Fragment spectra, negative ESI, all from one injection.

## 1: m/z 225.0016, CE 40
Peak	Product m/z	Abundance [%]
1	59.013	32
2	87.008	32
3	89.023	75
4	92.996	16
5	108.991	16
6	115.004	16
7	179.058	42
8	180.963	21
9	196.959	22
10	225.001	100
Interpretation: Composition C7H6NaO7-; not identified further. Another ion of the same compound would help confirm this. Confidence 0.98. RT 2.1 min.
Annotated peaks: 59.013: C2H3O2-; 87.008: C3H3O3-; 89.023: C3H5O3-; 92.996: C3H2NaO2-; 108.991: C3H2NaO3-; 115.004: C4H3O4-; 225.001: precursor

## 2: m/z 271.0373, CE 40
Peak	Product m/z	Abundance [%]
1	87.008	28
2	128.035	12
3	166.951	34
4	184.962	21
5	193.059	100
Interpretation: Likely formula C8H14N2O5S ([M+Na-2H]-, ion C8H12N2NaO5S-). Another ion of the same compound would help confirm this. Confidence 0.93. RT 2.0 min.
Annotated peaks: 87.008: C3H3O3-; 128.035: C5H6NO3-; 193.059: C7H10N2NaO3-

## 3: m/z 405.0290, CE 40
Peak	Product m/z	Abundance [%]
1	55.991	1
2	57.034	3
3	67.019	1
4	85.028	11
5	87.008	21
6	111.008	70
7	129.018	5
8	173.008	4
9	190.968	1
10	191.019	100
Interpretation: Formula only (level 4): C18H14O9S, [M-H]-. RT 2.2 min.
Annotated peaks: 85.028: C4H5O2-; 87.008: C3H3O3-; 111.008: C5H3O3-; 129.018: C5H5O4-; 173.008: C6H5O6-; 191.019: C6H7O7-

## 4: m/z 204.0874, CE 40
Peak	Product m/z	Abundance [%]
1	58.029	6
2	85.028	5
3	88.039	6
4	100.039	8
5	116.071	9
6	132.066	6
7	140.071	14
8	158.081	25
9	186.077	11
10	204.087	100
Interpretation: Best ion formula, uncertain: C8H14NO5-. Confidence 0.81. RT 2.1 min.
Annotated peaks: 58.029: C2H4NO-; 85.028: C4H5O2-; 88.039: C3H6NO2-; 100.039: C4H6NO2-; 116.071: C5H10NO2-; 132.066: C5H10NO3-; 140.071: C7H10NO2-; 158.081: C7H12NO3-; 186.077: C8H12NO4-; 204.087: precursor

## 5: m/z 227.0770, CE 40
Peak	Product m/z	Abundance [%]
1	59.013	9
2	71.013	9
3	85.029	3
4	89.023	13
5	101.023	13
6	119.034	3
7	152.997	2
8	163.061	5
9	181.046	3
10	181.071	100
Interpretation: Composition C7H15O8-; not identified further. Confidence 1.00. RT 1.3 min.
Annotated peaks: 59.013: C2H3O2-; 71.013: C3H3O2-; 89.023: C3H5O3-; 101.023: C4H5O3-; 163.061: C6H11O5-; 181.071: C6H13O6-

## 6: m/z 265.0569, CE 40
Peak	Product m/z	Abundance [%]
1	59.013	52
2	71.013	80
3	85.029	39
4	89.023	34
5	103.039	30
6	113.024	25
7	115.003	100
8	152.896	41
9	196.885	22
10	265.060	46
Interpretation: Composition C9H13O9-; not identified further. Confidence 0.99. RT 1.9 min.
Annotated peaks: 59.013: C2H3O2-; 71.013: C3H3O2-; 85.029: C4H5O2-; 89.023: C3H5O3-; 103.039: C4H7O3-; 113.024: C5H5O3-; 115.003: C4H3O4-

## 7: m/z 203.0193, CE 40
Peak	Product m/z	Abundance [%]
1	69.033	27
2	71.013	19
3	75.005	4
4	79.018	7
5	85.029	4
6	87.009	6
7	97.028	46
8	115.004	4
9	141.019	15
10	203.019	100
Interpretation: Composition C7H7O7-; not identified further. Confidence 1.00. RT 2.1 min.
Annotated peaks: 69.033: C4H5O-; 71.013: C3H3O2-; 79.018: C5H3O-; 85.029: C4H5O2-; 87.009: C3H3O3-; 97.028: C5H5O2-; 115.004: C4H3O4-; 141.019: C6H5O4-; 203.019: precursor

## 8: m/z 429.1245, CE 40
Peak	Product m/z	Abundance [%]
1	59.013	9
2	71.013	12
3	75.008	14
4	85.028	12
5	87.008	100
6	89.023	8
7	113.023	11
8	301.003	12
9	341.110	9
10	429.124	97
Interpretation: Composition C15H25O14-; not identified further. Confidence 0.96. RT 1.4 min.
Annotated peaks: 59.013: C2H3O2-; 71.013: C3H3O2-; 75.008: C2H3O3-; 85.028: C4H5O2-; 87.008: C3H3O3-; 89.023: C3H5O3-; 113.023: C5H5O3-; 301.003: C7H9O13-; 429.124: precursor

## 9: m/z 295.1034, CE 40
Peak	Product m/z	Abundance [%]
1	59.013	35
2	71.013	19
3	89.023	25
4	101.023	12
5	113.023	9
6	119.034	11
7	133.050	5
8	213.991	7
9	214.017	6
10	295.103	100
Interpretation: Likely formula C11H20O9 ([M-H]-, ion C11H19O9-). Confidence 0.98. RT 1.4 min.
Annotated peaks: 59.013: C2H3O2-; 71.013: C3H3O2-; 89.023: C3H5O3-; 101.023: C4H5O3-; 113.023: C5H5O3-; 119.034: C4H7O4-; 133.050: C5H9O4-; 295.103: precursor

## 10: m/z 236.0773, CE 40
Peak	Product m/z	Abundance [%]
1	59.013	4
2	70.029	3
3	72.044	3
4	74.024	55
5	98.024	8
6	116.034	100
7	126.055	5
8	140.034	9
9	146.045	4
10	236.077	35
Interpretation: Composition C8H14NO7-; not identified further. Class: Carboxylic acids and derivatives. Confidence 0.99. RT 1.4 min.
Annotated peaks: 59.013: C2H3O2-; 74.024: C2H4NO2-; 98.024: C4H4NO2-; 116.034: C4H6NO3-; 126.055: C6H8NO2-; 140.034: C6H6NO3-; 146.045: C5H8NO4-; 236.077: precursor

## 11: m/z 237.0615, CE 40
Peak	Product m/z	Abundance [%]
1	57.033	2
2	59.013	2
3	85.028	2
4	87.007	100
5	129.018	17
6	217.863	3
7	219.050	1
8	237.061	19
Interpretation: Composition C8H13O8-; not identified further. Confidence 1.00. RT 1.3 min.
Annotated peaks: 87.007: C3H3O3-; 129.018: C5H5O4-; 237.061: precursor

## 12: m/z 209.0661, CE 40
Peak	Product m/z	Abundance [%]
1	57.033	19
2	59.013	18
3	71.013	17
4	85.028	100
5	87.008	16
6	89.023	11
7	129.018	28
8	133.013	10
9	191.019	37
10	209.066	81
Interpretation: Likely formula C7H14O7 ([M-H]-, ion C7H13O7-). Confidence 0.96. RT 1.3 min.
Annotated peaks: 57.033: C3H5O-; 59.013: C2H3O2-; 71.013: C3H3O2-; 85.028: C4H5O2-; 87.008: C3H3O3-; 89.023: C3H5O3-; 129.018: C5H5O4-; 133.013: C4H5O5-; 209.066: precursor
Possible structures for C7H14O7 [M-H]- (probability): 2,4,5,6-tetrahydroxy-3-methoxyhexanoic acid, COC(C(O)C(=O)O)C(O)C(O)CO (in silico): 0.12; COC(CO)C(O)C(O)C(O)C(=O)O (in silico): 0.03; other: 0.85

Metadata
Source: Triticum aestivum
MS platform: Thermo Q Exactive HF-X Orbitrap
Preparation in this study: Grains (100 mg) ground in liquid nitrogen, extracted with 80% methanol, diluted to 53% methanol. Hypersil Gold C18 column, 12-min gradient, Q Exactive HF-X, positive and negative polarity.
Method: negative polarity, C18
Extract: 80% methanol
Material: grain
Strain: Zhengmai 7698
Sample: sample source: wheat grains
Study: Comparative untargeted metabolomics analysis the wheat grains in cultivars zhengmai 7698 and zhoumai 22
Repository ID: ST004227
